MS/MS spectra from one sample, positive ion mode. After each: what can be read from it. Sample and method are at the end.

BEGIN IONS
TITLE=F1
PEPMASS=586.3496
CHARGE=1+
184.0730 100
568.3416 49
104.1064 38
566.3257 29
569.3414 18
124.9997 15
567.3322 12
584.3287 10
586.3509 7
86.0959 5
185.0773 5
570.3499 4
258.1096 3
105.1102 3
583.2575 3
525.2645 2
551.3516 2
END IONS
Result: Ion C30H53NO8P+, likely [M+H]+ of C30H52NO8P; structure open. Likely class: Glycerophospholipids. (p = 0.90). Retention 6.5 min.

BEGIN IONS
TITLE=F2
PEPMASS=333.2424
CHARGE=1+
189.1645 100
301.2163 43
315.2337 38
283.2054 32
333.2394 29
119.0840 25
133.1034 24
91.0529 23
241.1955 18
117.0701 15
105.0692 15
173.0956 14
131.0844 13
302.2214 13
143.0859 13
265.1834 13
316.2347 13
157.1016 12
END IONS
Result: Peaks explained: 301.2163 C20H29O2+, 283.2054 C20H27O+, 189.1645 C14H21+. The ion is C21H33O3+. (p = 0.97). Retention 7.8 min.

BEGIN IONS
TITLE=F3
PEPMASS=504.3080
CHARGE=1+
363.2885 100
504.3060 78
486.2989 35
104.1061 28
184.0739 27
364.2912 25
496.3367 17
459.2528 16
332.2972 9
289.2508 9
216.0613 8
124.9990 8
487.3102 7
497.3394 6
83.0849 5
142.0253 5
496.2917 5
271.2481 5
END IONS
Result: The ion is C25H47NO7P+. Likely class: Glycerophospholipids. (p = 0.99). Retention 7.8 min.

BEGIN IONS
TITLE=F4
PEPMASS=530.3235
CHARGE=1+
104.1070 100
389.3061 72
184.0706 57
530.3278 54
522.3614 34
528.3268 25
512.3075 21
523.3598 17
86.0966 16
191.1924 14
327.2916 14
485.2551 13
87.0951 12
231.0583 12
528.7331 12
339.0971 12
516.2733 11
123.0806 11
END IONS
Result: Formula only (level 4): ion C27H49NO7P+; adduct uncertain. Retention 8.2 min.

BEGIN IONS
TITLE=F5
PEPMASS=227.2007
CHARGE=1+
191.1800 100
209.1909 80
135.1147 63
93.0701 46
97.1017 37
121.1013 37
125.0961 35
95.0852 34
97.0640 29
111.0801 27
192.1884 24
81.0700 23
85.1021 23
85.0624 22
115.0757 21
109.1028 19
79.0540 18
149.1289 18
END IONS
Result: Main product ions: 191.1800 C14H23+, 93.0701 C7H9+. The ion is C14H27O2+. Likely class: Lactones. (p = 1.00). Retention 8.9 min.
Structure candidates for C14H26O2 [M+H]+, most likely first: delta-Tetradecalactone, CCCCCCCCCC1CCCC(=O)O1 33% | gamma-Tetradecalactone, CCCCCCCCCCC1CCC(=O)O1 6% | other 61%

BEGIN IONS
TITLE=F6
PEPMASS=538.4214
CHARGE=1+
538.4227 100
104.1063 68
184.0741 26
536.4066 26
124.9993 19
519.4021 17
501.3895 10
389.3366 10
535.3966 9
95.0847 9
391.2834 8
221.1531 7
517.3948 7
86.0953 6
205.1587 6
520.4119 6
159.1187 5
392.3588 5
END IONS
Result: Ion C28H61NO6P+, likely [M+H]+ of C28H60NO6P; structure open. Likely class: Glycerophospholipids. (p = 0.93). Retention 9.9 min.

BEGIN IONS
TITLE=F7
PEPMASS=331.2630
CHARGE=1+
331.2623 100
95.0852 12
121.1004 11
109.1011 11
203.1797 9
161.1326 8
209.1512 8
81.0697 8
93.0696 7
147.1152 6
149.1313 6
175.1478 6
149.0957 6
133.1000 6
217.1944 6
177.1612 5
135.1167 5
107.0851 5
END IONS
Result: The ion is C22H35O2+. (p = 1.00). Retention 10.1 min.

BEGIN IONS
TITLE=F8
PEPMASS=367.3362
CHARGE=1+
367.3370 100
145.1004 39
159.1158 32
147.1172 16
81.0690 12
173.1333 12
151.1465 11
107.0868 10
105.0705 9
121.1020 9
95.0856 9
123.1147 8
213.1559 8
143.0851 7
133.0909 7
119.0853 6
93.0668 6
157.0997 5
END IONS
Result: Fragment formulas: 159.1158 C12H15+, 147.1172 C11H15+, 145.1004 C11H13+, 105.0705 C8H9+, 95.0856 C7H11+, 81.0690 C6H9+. The ion is C27H43+. (p = 0.93). Retention 11.0 min.

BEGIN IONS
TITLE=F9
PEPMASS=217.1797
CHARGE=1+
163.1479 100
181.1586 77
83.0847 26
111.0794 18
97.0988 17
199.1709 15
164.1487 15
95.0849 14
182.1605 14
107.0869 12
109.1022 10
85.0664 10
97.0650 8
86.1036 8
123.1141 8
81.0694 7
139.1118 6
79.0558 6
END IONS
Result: Ion C12H25O3+, likely [M+H]+ of C12H24O3; structure open. (p = 0.97). Retention 11.6 min.

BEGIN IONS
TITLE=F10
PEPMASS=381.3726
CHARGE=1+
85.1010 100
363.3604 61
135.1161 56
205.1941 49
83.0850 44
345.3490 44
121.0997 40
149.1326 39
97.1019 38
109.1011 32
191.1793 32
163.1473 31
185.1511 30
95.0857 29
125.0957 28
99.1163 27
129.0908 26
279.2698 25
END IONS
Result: The ion is C25H49O2+. Likely class: Fatty Acyls. (p = 0.99). Retention 11.6 min.

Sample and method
Species: Homo sapiens
MS platform: maXis 4G
Preparation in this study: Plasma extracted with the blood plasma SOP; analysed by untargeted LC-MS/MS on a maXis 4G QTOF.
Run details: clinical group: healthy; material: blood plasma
Project: Nobel twin study blood plasma
Keywords: blood, serum, twins, NAFLD, Cirrhosis
Accession: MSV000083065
